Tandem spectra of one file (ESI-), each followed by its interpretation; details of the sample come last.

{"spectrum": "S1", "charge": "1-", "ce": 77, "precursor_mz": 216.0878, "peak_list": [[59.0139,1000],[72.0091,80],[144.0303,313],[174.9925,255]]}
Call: C9H14NO5-; most likely C9H15NO5 as [M-H]-. No structure assigned. Estimated probability 0.91. Retention time: 317 s.
Fragment ions: 144.0303 C5H6NO4- (C4H8O lost); 72.0091 C2H2NO2-; 59.0139 C2H3O2-

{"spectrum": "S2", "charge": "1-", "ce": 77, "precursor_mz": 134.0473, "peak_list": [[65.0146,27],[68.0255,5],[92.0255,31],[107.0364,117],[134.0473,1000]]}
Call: Adenine, Nc1nc[nH]c2ncnc1-2; C5H5N5, [M-H]-. No standard was run. Estimated probability 0.95. Retention time: 325 s.
Possible structures for C5H5N5 [M-H]- (probability): Adenine, Nc1nc[nH]c2ncnc1-2 (0.95); none of these (0.05)
Fragment ions: 134.0473 C5H4N5- precursor; 107.0364 C4H3N4- (HCN lost); 92.0255 C4H2N3- (CH2N2 lost); 65.0146 C3HN2- (C2H3N3 lost)

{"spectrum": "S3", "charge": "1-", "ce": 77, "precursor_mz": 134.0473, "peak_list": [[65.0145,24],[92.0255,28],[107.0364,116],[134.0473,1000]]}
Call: Adenine, Nc1nc[nH]c2ncnc1-2; C5H5N5, [M-H]-. No standard was run. Estimated probability 0.95. Retention time: 316 s.
Possible structures for C5H5N5 [M-H]- (probability): Adenine, Nc1nc[nH]c2ncnc1-2 (0.95); none of these (0.05)
Fragment ions: 134.0473 C5H4N5- precursor; 107.0364 C4H3N4- (HCN lost); 92.0255 C4H2N3- (CH2N2 lost); 65.0145 C3HN2- (C2H3N3 lost)

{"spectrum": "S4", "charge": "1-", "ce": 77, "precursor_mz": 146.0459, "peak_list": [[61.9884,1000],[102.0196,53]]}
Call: Composition C5H8NO4-; not identified further. Estimated probability 1.00. Retention time: 326 s.
Fragment ions: 102.0196 C3H4NO3- (C2H4O lost)

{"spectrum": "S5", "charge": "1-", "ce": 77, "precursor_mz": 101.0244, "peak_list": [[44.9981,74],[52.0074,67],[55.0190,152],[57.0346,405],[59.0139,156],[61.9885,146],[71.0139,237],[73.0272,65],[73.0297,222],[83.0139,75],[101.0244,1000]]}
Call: Composition C4H5O3-; not identified further. Possibly formed in the source. Estimated probability 1.00. Retention time: 319 s.
Fragment ions: 101.0244 C4H5O3- precursor; 83.0139 C4H3O2- (H2O lost); 73.0297 C3H5O2- (CO lost); 71.0139 C3H3O2- (CH2O lost); 59.0139 C2H3O2- (C2H2O lost); 57.0346 C3H5O- (CO2 lost); 55.0190 C3H3O- (CH2O2 lost); 44.9981 CHO2- (C3H4O lost)

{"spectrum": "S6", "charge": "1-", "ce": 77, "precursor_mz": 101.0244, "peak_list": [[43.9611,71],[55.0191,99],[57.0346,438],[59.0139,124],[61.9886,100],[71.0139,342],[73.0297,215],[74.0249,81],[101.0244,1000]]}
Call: Composition C4H5O3-; not identified further. Estimated probability 1.00. Retention time: 325 s.
Fragment ions: 101.0244 C4H5O3- precursor; 73.0297 C3H5O2- (CO lost); 71.0139 C3H3O2- (CH2O lost); 59.0139 C2H3O2- (C2H2O lost); 57.0346 C3H5O- (CO2 lost); 55.0191 C3H3O- (CH2O2 lost)

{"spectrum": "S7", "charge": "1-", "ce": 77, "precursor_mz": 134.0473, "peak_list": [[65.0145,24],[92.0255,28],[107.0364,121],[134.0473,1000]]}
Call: Adenine, Nc1nc[nH]c2ncnc1-2; C5H5N5, [M-H]-. No standard was run. Estimated probability 0.95. Retention time: 321 s.
Possible structures for C5H5N5 [M-H]- (probability): Adenine, Nc1nc[nH]c2ncnc1-2 (0.95); none of these (0.05)
Fragment ions: 134.0473 C5H4N5- precursor; 107.0364 C4H3N4- (HCN lost); 92.0255 C4H2N3- (CH2N2 lost); 65.0145 C3HN2- (C2H3N3 lost)

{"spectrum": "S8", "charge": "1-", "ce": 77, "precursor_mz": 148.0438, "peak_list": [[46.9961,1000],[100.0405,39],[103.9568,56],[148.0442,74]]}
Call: Methionine, CSCCC(N)C(=O)O; C5H11NO2S, [M-H]-. No standard was run. Estimated probability 0.90. Retention time: 327 s.
Possible structures for C5H11NO2S [M-H]- (probability): Methionine, CSCCC(N)C(=O)O (0.90); none of these (0.10)
Fragment ions: 148.0442 C5H10NO2S- precursor; 46.9961 CH3S-

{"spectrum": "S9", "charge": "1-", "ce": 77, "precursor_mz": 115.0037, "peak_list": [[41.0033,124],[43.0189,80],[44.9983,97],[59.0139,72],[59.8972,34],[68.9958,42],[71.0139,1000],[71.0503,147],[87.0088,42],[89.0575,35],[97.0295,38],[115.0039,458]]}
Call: Composition C4H3O4-; not identified further. Estimated probability 1.00. Retention time: 320 s.
Fragment ions: 115.0039 C4H3O4- precursor; 87.0088 C3H3O3- (CO lost); 71.0139 C3H3O2- (CO2 lost); 59.0139 C2H3O2- (C2O2 lost); 44.9983 CHO2- (C3H2O2 lost); 43.0189 C2H3O- (C2O3 lost); 41.0033 C2HO- (C2H2O3 lost)

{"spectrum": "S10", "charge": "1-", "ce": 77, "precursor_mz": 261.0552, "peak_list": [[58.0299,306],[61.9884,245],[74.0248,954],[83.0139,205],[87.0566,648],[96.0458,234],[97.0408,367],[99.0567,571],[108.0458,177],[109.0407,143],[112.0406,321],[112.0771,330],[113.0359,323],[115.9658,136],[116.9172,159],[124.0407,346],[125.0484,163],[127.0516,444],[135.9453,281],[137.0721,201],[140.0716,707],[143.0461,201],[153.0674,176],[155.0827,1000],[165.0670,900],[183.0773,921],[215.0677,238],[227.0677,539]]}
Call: Composition C9H13N2O5S-; not identified further. Estimated probability 1.00. Retention time: 317 s.
Fragment ions: 227.0677 C9H11N2O5- (H2S lost); 215.0677 C8H11N2O5- (CH2S lost); 183.0773 C8H11N2O3- (CH2O2S lost); 165.0670 C8H9N2O2- (CH4O3S lost); 155.0827 C7H11N2O2-; 153.0674 C7H9N2O2-; 143.0461 C5H7N2O3-; 140.0716 C7H10NO2-; 137.0721 C7H9N2O-; 127.0516 C5H7N2O2-; 125.0484 C6H7NO2-•; 124.0407 C6H6NO2-; 113.0359 C4H5N2O2-; 112.0771 C6H10NO-; 112.0406 C5H6NO2-; 109.0407 C5H5N2O-; 108.0458 C6H6NO-; 99.0567 C4H7N2O-; 97.0408 C4H5N2O-; 96.0458 C5H6NO-; 87.0566 C3H7N2O-; 83.0139 C4H3O2-; 74.0248 C2H4NO2-; 58.0299 C2H4NO-

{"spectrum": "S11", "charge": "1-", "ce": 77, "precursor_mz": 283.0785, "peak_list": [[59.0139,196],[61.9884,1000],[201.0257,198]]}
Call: Level 4: C8H15N2O9-. Retention time: 319 s.
Fragment ions: 201.0257 C4H9O9- (C4H6N2 lost); 59.0139 C2H3O2-

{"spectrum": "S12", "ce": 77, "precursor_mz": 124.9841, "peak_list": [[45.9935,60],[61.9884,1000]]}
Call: Unassigned. Retention time: 321 s.

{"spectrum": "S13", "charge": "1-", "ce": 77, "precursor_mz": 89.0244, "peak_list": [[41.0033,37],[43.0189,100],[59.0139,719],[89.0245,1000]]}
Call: Composition C3H5O3-; not identified further. Possibly formed in the source. Estimated probability 1.00. Retention time: 318 s.
Fragment ions: 89.0245 C3H5O3- precursor; 59.0139 C2H3O2- (CH2O lost); 43.0189 C2H3O- (CH2O2 lost); 41.0033 C2HO- (CH4O2 lost)

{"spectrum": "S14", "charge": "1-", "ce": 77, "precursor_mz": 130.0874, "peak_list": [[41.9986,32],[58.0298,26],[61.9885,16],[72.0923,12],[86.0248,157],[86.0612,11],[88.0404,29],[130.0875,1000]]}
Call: Composition C6H12NO2-; not identified further. Class: Carboxylic acids and derivatives. Possibly formed in the source. Estimated probability 1.00. Retention time: 323 s.
Fragment ions: 130.0875 C6H12NO2- precursor; 88.0404 C3H6NO2- (C3H6 lost); 86.0612 C4H8NO- (C2H4O lost); 86.0248 C3H4NO2- (C3H8 lost); 58.0298 C2H4NO- (C4H8O lost); 41.9986 CNO- (C5H12O lost)

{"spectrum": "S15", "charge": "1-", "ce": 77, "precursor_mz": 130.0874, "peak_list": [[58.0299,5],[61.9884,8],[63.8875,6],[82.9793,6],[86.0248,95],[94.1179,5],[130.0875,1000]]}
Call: Composition C6H12NO2-; not identified further. Possibly formed in the source. Estimated probability 0.99. Retention time: 318 s.
Fragment ions: 130.0875 C6H12NO2- precursor; 86.0248 C3H4NO2- (C3H8 lost); 58.0299 C2H4NO- (C4H8O lost)

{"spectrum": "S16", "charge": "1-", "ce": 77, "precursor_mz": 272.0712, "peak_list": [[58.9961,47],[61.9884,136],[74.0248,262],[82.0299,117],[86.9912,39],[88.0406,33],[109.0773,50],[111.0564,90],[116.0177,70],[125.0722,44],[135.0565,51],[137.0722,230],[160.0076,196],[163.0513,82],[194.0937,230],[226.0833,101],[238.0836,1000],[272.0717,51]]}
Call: Composition C10H14N3O4S-; not identified further. Estimated probability 0.99. Retention time: 318 s.
Fragment ions: 272.0717 C10H14N3O4S- precursor; 238.0836 C10H12N3O4- (H2S lost); 226.0833 C9H12N3O4- (CH2S lost); 194.0937 C9H12N3O2- (CH2O2S lost); 163.0513 C8H7N2O2-; 160.0076 C5H6NO3S-; 137.0722 C7H9N2O-; 135.0565 C7H7N2O-; 125.0722 C6H9N2O-; 116.0177 C4H6NOS-; 111.0564 C5H7N2O-; 109.0773 C6H9N2-; 82.0299 C4H4NO-; 74.0248 C2H4NO2-; 58.9961 C2H3S-

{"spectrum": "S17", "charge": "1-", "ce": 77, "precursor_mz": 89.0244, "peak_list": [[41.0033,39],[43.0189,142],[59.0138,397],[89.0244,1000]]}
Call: Composition C3H5O3-; not identified further. Estimated probability 1.00. Retention time: 324 s.
Fragment ions: 89.0244 C3H5O3- precursor; 59.0138 C2H3O2- (CH2O lost); 43.0189 C2H3O- (CH2O2 lost); 41.0033 C2HO- (CH4O2 lost)

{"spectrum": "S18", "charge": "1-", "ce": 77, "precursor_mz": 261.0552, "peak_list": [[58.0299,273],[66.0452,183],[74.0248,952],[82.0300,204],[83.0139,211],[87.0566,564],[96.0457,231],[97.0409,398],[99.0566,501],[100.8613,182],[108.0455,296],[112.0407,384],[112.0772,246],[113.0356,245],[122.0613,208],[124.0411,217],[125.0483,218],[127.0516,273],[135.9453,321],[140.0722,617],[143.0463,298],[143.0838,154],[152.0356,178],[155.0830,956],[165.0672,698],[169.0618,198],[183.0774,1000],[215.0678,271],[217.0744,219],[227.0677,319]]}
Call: C9H13N2O5S-; most likely C9H14N2O5S as [M-H]-. No structure assigned. Class: Carboxylic acids and derivatives. Estimated probability 0.98. Retention time: 322 s.
Possible structures for C9H14N2O5S [M-H]- (probability): O=CCCC(=O)NC(CS)C(=O)NCC(=O)O (in silico) (0.18); none of these (0.82)
Fragment ions: 227.0677 C9H11N2O5- (H2S lost); 215.0678 C8H11N2O5- (CH2S lost); 183.0774 C8H11N2O3- (CH2O2S lost); 169.0618 C7H9N2O3- (C2H4O2S lost); 165.0672 C8H9N2O2- (CH4O3S lost); 155.0830 C7H11N2O2-; 152.0356 C7H6NO3-; 143.0463 C5H7N2O3-; 140.0722 C7H10NO2-; 127.0516 C5H7N2O2-; 125.0483 C6H7NO2-•; 124.0411 C6H6NO2-; 122.0613 C7H8NO-; 113.0356 C4H5N2O2-; 112.0772 C6H10NO-; 112.0407 C5H6NO2-; 108.0455 C6H6NO-; 99.0566 C4H7N2O-; 97.0409 C4H5N2O-; 96.0457 C5H6NO-; 87.0566 C3H7N2O-; 83.0139 C4H3O2-; 82.0300 C4H4NO-; 74.0248 C2H4NO2-; 58.0299 C2H4NO-

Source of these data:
Source: Mus musculus
Acquired on: Thermo orbitrap exploris 240
Treatment: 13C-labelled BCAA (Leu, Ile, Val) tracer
Genotype: MBC knockout
Time: 2 h
Material: differentiated brown adipocytes
This injection: Cell; chromatography: HILIC; ACQUITY UPLC BEH Amide (100 × 2.1mm, 1.7um)
Data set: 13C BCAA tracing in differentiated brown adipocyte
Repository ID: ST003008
